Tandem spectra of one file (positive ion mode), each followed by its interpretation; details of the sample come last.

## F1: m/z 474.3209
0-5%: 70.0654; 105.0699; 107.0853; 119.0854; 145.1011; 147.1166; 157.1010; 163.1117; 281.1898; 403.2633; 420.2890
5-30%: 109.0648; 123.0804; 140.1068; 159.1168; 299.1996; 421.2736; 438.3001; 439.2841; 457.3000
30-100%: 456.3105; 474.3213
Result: Ion formula C28H44NO5+; adduct and structure open. tR 285 s.
Fragment ions: 474.3213 C28H44NO5+ precursor; 456.3105 C28H42NO4+ (H2O lost); 439.2841 C28H39O4+ (H2O + NH3 lost); 438.3001 C28H40NO3+ (2 H2O lost); 421.2736 C28H37O3+ (2 H2O + NH3 lost); 420.2890 C28H38NO2+ (3 H2O lost); 403.2633 C28H35O2+ (H9NO3 lost); 299.1996 C20H27O2+ (C8H17NO3 lost); 281.1898 C20H25O+ (C8H19NO4 lost); 163.1117 C11H15O+; 159.1168 C12H15+; 157.1010 C12H13+; 147.1166 C11H15+; 145.1011 C11H13+; 140.1068 C8H14NO+; 123.0804 C8H11O+; 119.0854 C9H11+; 109.0648 C7H9O+; 107.0853 C8H11+; 105.0699 C8H9+; 70.0654 C4H8N+

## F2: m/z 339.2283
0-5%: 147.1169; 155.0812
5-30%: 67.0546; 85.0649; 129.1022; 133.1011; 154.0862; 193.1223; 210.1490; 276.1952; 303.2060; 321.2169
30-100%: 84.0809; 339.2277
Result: Ion formula C18H31N2O4+; adduct and structure open. tR 261 s.
Fragment ions: 339.2277 C18H31N2O4+ precursor; 321.2169 C18H29N2O3+ (H2O lost); 303.2060 C18H27N2O2+ (2 H2O lost); 276.1952 C17H26NO2+ (CH5NO2 lost); 210.1490 C12H20NO2+ (C6H11NO2 lost); 193.1223 C12H17O2+ (C6H14N2O2 lost); 155.0812 C7H11N2O2+ (C11H20O2 lost); 154.0862 C8H12NO2+ (C10H19NO2 lost); 147.1169 C11H15+ (C7H16N2O4 lost); 129.1022 C6H13N2O+; 85.0649 C5H9O+; 84.0809 C5H10N+; 67.0546 C5H7+

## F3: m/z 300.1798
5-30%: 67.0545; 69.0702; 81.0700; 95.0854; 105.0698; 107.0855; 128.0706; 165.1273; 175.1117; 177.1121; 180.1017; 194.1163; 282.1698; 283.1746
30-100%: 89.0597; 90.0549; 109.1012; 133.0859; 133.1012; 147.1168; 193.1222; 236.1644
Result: Ion formula C15H26NO5+; adduct and structure open. Likely class: Carboxylic acids and derivatives. tR 270 s.
Fragment ions: 282.1698 C15H24NO4+ (H2O lost); 236.1644 C14H22NO2+ (CH2O2 + H2O lost); 193.1222 C12H17O2+ (C3H9NO3 lost); 180.1017 C10H14NO2+ (C5H12O3 lost); 177.1121 C8H17O4+ (C7H9NO lost); 175.1117 C12H15O+ (C3H11NO4 lost); 165.1273 C11H17O+ (C4H9NO4 lost); 147.1168 C11H15+ (C4H11NO5 lost); 128.0706 C6H10NO2+ (C9H16O3 lost); 109.1012 C8H13+ (C7H13NO5 lost); 107.0855 C8H11+ (C7H15NO5 lost); 105.0698 C8H9+ (C7H17NO5 lost); 95.0854 C7H11+; 90.0549 C3H8NO2+; 89.0597 C4H9O2+; 81.0700 C6H9+; 69.0702 C5H9+; 67.0545 C5H7+

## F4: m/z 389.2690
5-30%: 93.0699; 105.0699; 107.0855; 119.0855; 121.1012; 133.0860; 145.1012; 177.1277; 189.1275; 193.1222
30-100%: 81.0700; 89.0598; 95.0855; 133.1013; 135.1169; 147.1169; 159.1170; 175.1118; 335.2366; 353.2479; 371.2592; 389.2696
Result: [M+H]+ of C24H36O4; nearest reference C1CC(C(C)CCC(=O)O)C2(C)CCC3C(CC(=O)C4CC(=O)CCC43C)C12, or a close isomer. The isomer CC(CCC(=O)O)C1CCC2C3C(=O)CC4CC(=O)CCC4(C)C3CCC12C fits about as well. tR 297 s.
Fragment ions: 389.2696 C24H37O4+ precursor; 371.2592 C24H35O3+ (H2O lost); 353.2479 C24H33O2+ (2 H2O lost); 335.2366 C24H31O+ (3 H2O lost); 193.1222 C12H17O2+ (C12H20O2 lost); 189.1275 C13H17O+; 177.1277 C12H17O+; 175.1118 C12H15O+; 159.1170 C12H15+; 147.1169 C11H15+; 145.1012 C11H13+; 135.1169 C10H15+; 121.1012 C9H13+; 119.0855 C9H11+; 107.0855 C8H11+; 105.0699 C8H9+; 95.0855 C7H11+

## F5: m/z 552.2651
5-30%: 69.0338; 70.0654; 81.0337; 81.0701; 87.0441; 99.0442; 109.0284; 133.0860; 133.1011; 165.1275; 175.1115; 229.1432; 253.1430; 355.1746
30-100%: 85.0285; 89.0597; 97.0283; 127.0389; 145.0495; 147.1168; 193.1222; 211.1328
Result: C24H42NO13+; most likely C24H38O13 as [M+NH4]+. No structure assigned. tR 263 s.
Fragment ions: 355.1746 C18H27O7+ (C6H15NO6 lost); 253.1430 C14H21O4+; 229.1432 C12H21O4+; 211.1328 C12H19O3+; 193.1222 C12H17O2+; 175.1115 C12H15O+; 165.1275 C11H17O+; 147.1168 C11H15+; 145.0495 C6H9O4+; 127.0389 C6H7O3+; 109.0284 C6H5O2+; 99.0442 C5H7O2+; 97.0283 C5H5O2+; 89.0597 C4H9O2+; 87.0441 C4H7O2+; 85.0285 C4H5O2+; 81.0701 C6H9+; 81.0337 C5H5O+; 69.0338 C4H5O+

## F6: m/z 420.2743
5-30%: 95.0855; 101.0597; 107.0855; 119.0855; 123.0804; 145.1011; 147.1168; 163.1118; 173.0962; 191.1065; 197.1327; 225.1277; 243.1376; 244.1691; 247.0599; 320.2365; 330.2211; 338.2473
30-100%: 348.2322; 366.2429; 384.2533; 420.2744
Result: C24H38NO5+; most likely C24H37NO5 as [M+H]+. No structure assigned. tR 269 s.
Fragment ions: 420.2744 C24H38NO5+ precursor; 384.2533 C24H34NO3+ (2 H2O lost); 366.2429 C24H32NO2+ (3 H2O lost); 348.2322 C24H30NO+ (H8O4 lost); 338.2473 C23H32NO+ (CH6O4 lost); 330.2211 C24H28N+ (H10O5 lost); 320.2365 C23H30N+ (CH8O5 lost); 244.1691 C16H22NO+ (C8H16O4 lost); 243.1376 C16H19O2+ (C8H19NO3 lost); 225.1277 C16H17O+ (C8H21NO4 lost); 197.1327 C15H17+; 191.1065 C12H15O2+; 173.0962 C12H13O+; 163.1118 C11H15O+; 147.1168 C11H15+; 145.1011 C11H13+; 123.0804 C8H11O+; 119.0855 C9H11+; 107.0855 C8H11+; 101.0597 C5H9O2+; 95.0855 C7H11+

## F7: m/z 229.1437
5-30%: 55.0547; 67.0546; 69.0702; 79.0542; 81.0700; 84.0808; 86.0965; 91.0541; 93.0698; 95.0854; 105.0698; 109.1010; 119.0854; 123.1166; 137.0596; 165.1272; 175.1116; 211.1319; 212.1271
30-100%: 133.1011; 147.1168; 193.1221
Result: Ion C12H21O4+; neutral C12H20O4, RDBE 3; structure open. tR 285 s.
Fragment ions: 211.1319 C12H19O3+ (H2O lost); 193.1221 C12H17O2+ (2 H2O lost); 175.1116 C12H15O+ (3 H2O lost); 165.1272 C11H17O+ (CH2O2 + H2O lost); 147.1168 C11H15+ (CH6O4 lost); 123.1166 C9H15+ (C3H6O4 lost); 119.0854 C9H11+ (C3H10O4 lost); 109.1010 C8H13+ (C4H8O4 lost); 105.0698 C8H9+ (C4H12O4 lost); 95.0854 C7H11+ (C5H10O4 lost); 93.0698 C7H9+ (C5H12O4 lost); 91.0541 C7H7+ (C5H14O4 lost); 81.0700 C6H9+ (C6H12O4 lost); 79.0542 C6H7+ (C6H14O4 lost); 69.0702 C5H9+ (C7H12O4 lost); 67.0546 C5H7+ (C7H14O4 lost); 55.0547 C4H7+ (C8H14O4 lost)

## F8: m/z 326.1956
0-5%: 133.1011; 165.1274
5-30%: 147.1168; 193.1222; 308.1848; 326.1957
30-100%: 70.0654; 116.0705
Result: Ion formula C17H28NO5+; adduct and structure open. tR 281 s.
Fragment ions: 326.1957 C17H28NO5+ precursor; 308.1848 C17H26NO4+ (H2O lost); 193.1222 C12H17O2+ (C5H11NO3 lost); 165.1274 C11H17O+ (C6H11NO4 lost); 147.1168 C11H15+ (C6H13NO5 lost); 116.0705 C5H10NO2+; 70.0654 C4H8N+

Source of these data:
Organism or sample type: Homo sapiens
Instrument: Q Exactive
Study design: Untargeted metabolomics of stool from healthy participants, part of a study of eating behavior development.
Method: C18 RP-UHPLC, Q Exactive, positive mode
Clinical group: healthy
Extract: ethanol-water (9:1)
Material: stool
Title: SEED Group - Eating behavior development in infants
